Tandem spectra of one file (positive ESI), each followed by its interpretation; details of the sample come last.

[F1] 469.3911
TOP, 60-100%: 415.3584 [C28H47O2+ (loss of 3 H2O)]; 433.3682 [C28H49O3+ (loss of 2 H2O)]; 469.3902 [C28H53O5+ precursor]
MID, 5-25%: 283.1756; 284.1806; 291.2314; 349.3474 [C24H45O+]; 367.3569 [C24H47O2+]; 391.3625; 397.3460 [C28H45O+ (loss of H8O4)]; 451.3805 [C28H51O4+ (loss of H2O)]
LOW, 0-5%: 85.0278 [C4H5O2+]; 133.0853; 133.0999; 163.1479 [C12H19+]; 261.2602; 263.2380 [C18H31O+]; 303.2348; 327.2538 [C19H35O4+]; 349.1696; 405.3715 [C27H49O2+ (loss of CH2O2 + H2O)]; 452.3684
Result: Ion formula probably C28H53O5+. Estimated probability 0.59. tR 1.6 min.

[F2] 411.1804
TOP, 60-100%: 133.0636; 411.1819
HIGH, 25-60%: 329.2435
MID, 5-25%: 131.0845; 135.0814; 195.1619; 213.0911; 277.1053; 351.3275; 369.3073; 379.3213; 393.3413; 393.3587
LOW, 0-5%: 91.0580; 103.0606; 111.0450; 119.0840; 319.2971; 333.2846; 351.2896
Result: No confident match or formula. tR 3.1 min.

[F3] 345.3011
TOP, 60-100%: 327.2903 [C20H39O3+ (loss of H2O)]
HIGH, 25-60%: 253.2526 [C17H33O+ (loss of C3H8O3)]
MID, 5-25%: 57.0721; 271.2636 [C17H35O2+ (loss of C3H6O2)]; 345.3015 [C20H41O4+ precursor]
LOW, 0-5%: 71.0868 [C5H11+]; 81.0706; 85.1018; 95.0856 [C7H11+]; 97.1010; 109.1017; 123.1173; 137.1320; 235.2422
Result: The ion is C20H41O4+. Estimated probability 1.00. tR 3.2 min.

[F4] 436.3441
TOP, 60-100%: 436.3439 [C26H46NO4+ precursor]
HIGH, 25-60%: 149.0218 [C8H5O3+]; 391.2854 [C24H39O4+ (loss of C2H7N)]
MID, 5-25%: 113.1309; 167.0315; 184.0713; 279.1621; 419.3697
LOW, 0-5%: 167.0395; 195.1210; 261.1482; 404.3124; 419.3483
Result: Ion C26H46NO4+, likely [M+NH4]+ of C26H42O4; structure open. Likely class: Benzene and substituted derivatives. Estimated probability 0.93. tR 3.5 min.

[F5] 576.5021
TOP, 60-100%: 279.2316 [C18H31O2+]; 559.4718 [C36H63O4+ (loss of NH3)]; 576.4986 [C36H66NO4+ precursor]
MID, 5-25%: 541.4611 [C36H61O3+ (loss of H2O + NH3)]
LOW, 0-5%: 81.0701; 95.0863; 109.1005; 123.1161; 137.1316; 173.1318; 195.1369; 201.1643; 209.1527; 223.1695 [C14H23O2+]; 261.2204; 305.2469; 375.3259; 411.3262; 429.3311; 447.3455 [C28H47O4+]; 489.3978; 523.4512 [C36H59O2+ (loss of 2 H2O + NH3)]
Result: Ion C36H66NO4+, likely [M+NH4]+ of C36H62O4; structure open. Likely class: Fatty Acyls. Estimated probability 0.97. tR 4.0 min.

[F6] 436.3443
TOP, 60-100%: 149.0230 [C8H5O3+]; 391.2847 [C24H39O4+ (loss of C2H7N)]; 436.3432 [C26H46NO4+ precursor]
MID, 5-25%: 71.0863 [C5H11+]; 113.1334 [C8H17+]; 167.0333 [C8H7O4+]; 279.1566 [C16H23O4+]
LOW, 0-5%: 57.0756; 261.1520; 335.1937; 419.3094
Result: Ion C26H46NO4+, likely [M+NH4]+ of C26H42O4; structure open. Likely class: Benzene and substituted derivatives. Estimated probability 0.94. tR 4.1 min.

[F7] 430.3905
TOP, 60-100%: 430.3892 [C25H52NO4+ precursor]
MID, 5-25%: 174.1480 [C9H20NO2+]; 297.2789 [C19H37O2+]
LOW, 0-5%: 57.0739; 71.0852 [C5H11+]; 81.0703; 98.0970; 116.1063 [C6H14NO+]; 129.0518; 156.1367 [C9H18NO+]; 311.2965 [C20H39O2+]; 395.3540 [C25H47O3+ (loss of H2O + NH3)]; 413.3631 [C25H49O4+ (loss of NH3)]
Result: The ion is C25H52NO4+. Likely class: Fatty Acyls. Estimated probability 1.00. tR 4.2 min.

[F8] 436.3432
TOP, 60-100%: 436.3447 [C26H46NO4+ precursor]
HIGH, 25-60%: 149.0224 [C8H5O3+]; 391.2850 [C24H39O4+ (loss of C2H7N)]
MID, 5-25%: 167.0329 [C8H7O4+]; 261.1487; 279.1590 [C16H23O4+]; 418.2874
LOW, 0-5%: 71.0873; 174.1548; 317.1812
Result: Ion C26H46NO4+, likely [M+NH4]+ of C26H42O4; structure open. Estimated probability 0.94. tR 4.3 min.

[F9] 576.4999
TOP, 60-100%: 559.4708 [C36H63O4+ (loss of NH3)]; 576.4998 [C36H66NO4+ precursor]
HIGH, 25-60%: 279.2324 [C18H31O2+]
MID, 5-25%: 523.4533 [C36H59O2+ (loss of 2 H2O + NH3)]; 541.4666
LOW, 0-5%: 123.1177; 137.1306; 151.1516; 175.1452; 177.1654; 209.1553; 277.2186; 291.2299 [C19H31O2+]; 305.2465; 375.3273 [C25H43O2+]; 415.3627; 447.3527; 489.3902; 491.2168; 574.6369
Result: Ion C36H66NO4+, likely [M+NH4]+ of C36H62O4; structure open. Estimated probability 0.96. tR 4.3 min.

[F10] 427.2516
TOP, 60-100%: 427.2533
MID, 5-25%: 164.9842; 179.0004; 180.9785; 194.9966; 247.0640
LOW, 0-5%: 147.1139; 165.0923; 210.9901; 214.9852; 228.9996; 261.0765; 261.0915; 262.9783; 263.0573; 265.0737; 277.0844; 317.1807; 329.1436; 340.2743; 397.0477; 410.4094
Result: No confident match or formula. tR 4.6 min.

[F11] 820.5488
TOP, 60-100%: 820.5485 [C44H80NNaO9P+ precursor]
MID, 5-25%: 637.4807; 761.4737 [C41H71NaO9P+ (loss of C3H9N)]
LOW, 0-5%: 184.0715; 384.1523; 602.3165
Result: Ion C44H80NNaO9P+, likely [M+Na]+ of C44H80NO9P; structure open. Likely class: Glycerophospholipids. Estimated probability 0.92. tR 4.6 min.

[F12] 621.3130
TOP, 60-100%: 621.3117 [C33H51O7P2+ precursor]
HIGH, 25-60%: 509.1864 [C25H35O7P2+]; 565.2495 [C29H43O7P2+ (loss of C4H8)]
MID, 5-25%: 215.1429 [C15H19O+]; 223.0517 [C11H12O3P+]; 271.2061 [C19H27O+]; 279.1151; 335.1783; 433.1552 [C19H31O7P2+]; 453.1240 [C21H27O7P2+]
LOW, 0-5%: 147.1166; 159.0799; 193.0410; 213.1633; 241.1953 [C18H25+]; 243.1741 [C17H23O+]; 244.9973; 297.1256; 321.0299; 377.0925 [C15H23O7P2+]; 397.0610 [C17H19O7P2+]; 619.3123
Result: Ion C33H51O7P2+, likely [M+H]+ of C33H50O7P2; structure open. Likely class: Benzene and substituted derivatives. Estimated probability 0.96. tR 4.7 min.
Ranked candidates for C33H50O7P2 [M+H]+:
- CC(C)(C)c1ccc(OP2OCC3(CO2)COP(=O)(Oc2ccc(C(C)(C)C)cc2C(C)(C)C)OC3)c(C(C)(C)C)c1: 0.30
- CC(C)(C)c1ccc(OP2(=O)OCC3(CO2)COP(=O)(c2ccc(C(C)(C)C)cc2C(C)(C)C)OC3)c(C(C)(C)C)c1 (in silico): 0.04
- none of these: 0.66

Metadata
Run type: pooled QC
Title: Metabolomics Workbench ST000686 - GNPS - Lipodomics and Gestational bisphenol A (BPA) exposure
Tags: Metabolomics Workbench, ST000686, MS analysis
